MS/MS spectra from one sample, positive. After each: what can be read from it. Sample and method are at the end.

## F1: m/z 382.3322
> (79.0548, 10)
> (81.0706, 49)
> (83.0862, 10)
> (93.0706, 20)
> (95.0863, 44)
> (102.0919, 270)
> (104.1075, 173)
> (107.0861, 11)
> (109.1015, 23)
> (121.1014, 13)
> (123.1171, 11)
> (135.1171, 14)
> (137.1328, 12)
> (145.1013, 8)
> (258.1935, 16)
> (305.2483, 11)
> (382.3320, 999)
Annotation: The ion is C23H44NO3+. Retention time: 8.2 min.
Assigned peaks: 81.0706 = C6H9+; 93.0706 = C7H9+; 95.0863 = C7H11+; 102.0919 = C5H12NO+; 104.1075 = C5H14NO+; 109.1015 = C8H13+; 121.1014 = C9H13+; 135.1171 = C10H15+; 137.1328 = C10H17+; 382.3320 = C23H44NO3+ precursor

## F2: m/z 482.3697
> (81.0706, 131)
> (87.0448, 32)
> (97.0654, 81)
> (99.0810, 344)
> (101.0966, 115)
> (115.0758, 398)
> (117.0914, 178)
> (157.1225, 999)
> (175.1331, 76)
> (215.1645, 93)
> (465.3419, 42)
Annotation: C24H52NO8+; most likely C24H48O8 as [M+NH4]+. No structure assigned. Retention time: 8.2 min.
Chance of each structure for C24H48O8 [M+NH4]+: C=CCOCC(C)OCC(C)OCC(C)OCC(C)OCC(C)OCC(C)OCC(C)O (in silico) (0.16); 1,5,9,13,17,21,25,29-octaoxacyclodotriacontane, C1COCCCOCCCOCCCOCCCOCCCOCCCOCCCOC1 (0.05); CCC(C)(C)C(=O)OCCCOCCCOCCCOCCCOCCCOCCCO (0.05); none of these (0.74)
Assigned peaks: 81.0706 = C6H9+; 97.0654 = C6H9O+; 99.0810 = C6H11O+; 101.0966 = C6H13O+; 115.0758 = C6H11O2+; 117.0914 = C6H13O2+; 157.1225 = C9H17O2+; 175.1331 = C9H19O3+; 215.1645 = C12H23O3+; 465.3419 = C24H49O8+ (NH3 lost)

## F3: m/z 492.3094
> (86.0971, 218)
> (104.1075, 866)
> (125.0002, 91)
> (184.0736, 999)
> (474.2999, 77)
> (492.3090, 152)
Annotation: Lipid: LPC 16:2 (C24H46NO7P, [M+H]+). Double-bond position and branching are not determined. Retention time: 8.3 min.
Assigned peaks: 86.0971 = C5H12N+; 104.1075 = C5H14NO+; 125.0002 = C2H6O4P+; 184.0736 = C5H15NO4P+; 474.2999 = C24H45NO6P+ (H2O lost); 492.3090 = C24H47NO7P+ precursor

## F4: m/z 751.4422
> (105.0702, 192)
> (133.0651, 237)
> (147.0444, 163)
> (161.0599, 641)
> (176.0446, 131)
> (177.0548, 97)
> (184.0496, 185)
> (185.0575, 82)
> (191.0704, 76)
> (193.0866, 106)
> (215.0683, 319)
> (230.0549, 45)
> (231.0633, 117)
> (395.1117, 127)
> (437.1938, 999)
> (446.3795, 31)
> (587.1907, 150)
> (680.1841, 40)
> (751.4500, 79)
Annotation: Not annotated. Retention time: 8.4 min.

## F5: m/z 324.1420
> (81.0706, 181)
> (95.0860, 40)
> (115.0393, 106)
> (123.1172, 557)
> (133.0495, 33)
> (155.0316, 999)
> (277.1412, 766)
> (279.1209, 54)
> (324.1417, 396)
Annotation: C14H23NNaO6+; most likely C14H23NO6 as [M+Na]+. No structure assigned. Retention time: 8.4 min.
Assigned peaks: 81.0706 = C6H9+; 95.0860 = C7H11+; 115.0393 = C5H7O3+; 123.1172 = C9H15+; 155.0316 = C5H8NaO4+ (C9H15NO2 lost); 279.1209 = C13H20NaO5+ (CH3NO lost); 324.1417 = C14H23NNaO6+ precursor

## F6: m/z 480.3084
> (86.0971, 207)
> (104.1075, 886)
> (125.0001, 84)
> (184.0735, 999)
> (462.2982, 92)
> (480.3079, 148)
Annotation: LPC 15:1, C23H46NO7P, [M+H]+; lysophosphatidylcholine by its class-specific fragments. Double-bond position and branching are not determined. Retention time: 8.4 min.
Assigned peaks: 86.0971 = C5H12N+; 104.1075 = C5H14NO+; 125.0001 = C2H6O4P+; 184.0735 = C5H15NO4P+; 462.2982 = C23H45NO6P+ (H2O lost); 480.3079 = C23H47NO7P+ precursor

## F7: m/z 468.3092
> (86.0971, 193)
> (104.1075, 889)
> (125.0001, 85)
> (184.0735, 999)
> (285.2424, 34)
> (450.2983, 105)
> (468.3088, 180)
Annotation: lysophosphatidylcholine; LPC 14:0; C22H46NO7P; [M+H]+. The spectrum gives chain length, not branching or attachment site. Retention time: 8.5 min.
Assigned peaks: 86.0971 = C5H12N+; 104.1075 = C5H14NO+; 125.0001 = C2H6O4P+; 184.0735 = C5H15NO4P+; 450.2983 = C22H45NO6P+ (H2O lost); 468.3088 = C22H47NO7P+ precursor

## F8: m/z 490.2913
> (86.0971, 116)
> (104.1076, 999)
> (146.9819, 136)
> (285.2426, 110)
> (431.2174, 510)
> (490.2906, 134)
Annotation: LPC 14:0, C22H46NO7P, [M+Na]+ (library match). Branching and the place of the chain on the backbone are not determined. Retention time: 8.5 min.
Assigned peaks: 86.0971 = C5H12N+; 104.1076 = C5H14NO+; 146.9819 = C2H5NaO4P+; 285.2426 = C17H33O3+; 431.2174 = C19H37NaO7P+ (C3H9N lost); 490.2906 = C22H46NNaO7P+ precursor

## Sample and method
Source: Mus musculus
Acquired on: Q Exactive
Study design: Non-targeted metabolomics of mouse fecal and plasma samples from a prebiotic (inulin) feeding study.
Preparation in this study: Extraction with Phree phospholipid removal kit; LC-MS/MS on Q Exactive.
Run details: treatment: inulin prebiotic; extract: Phree phospholipid removal kit
Title: Plasma and Fecal Samples
MassIVE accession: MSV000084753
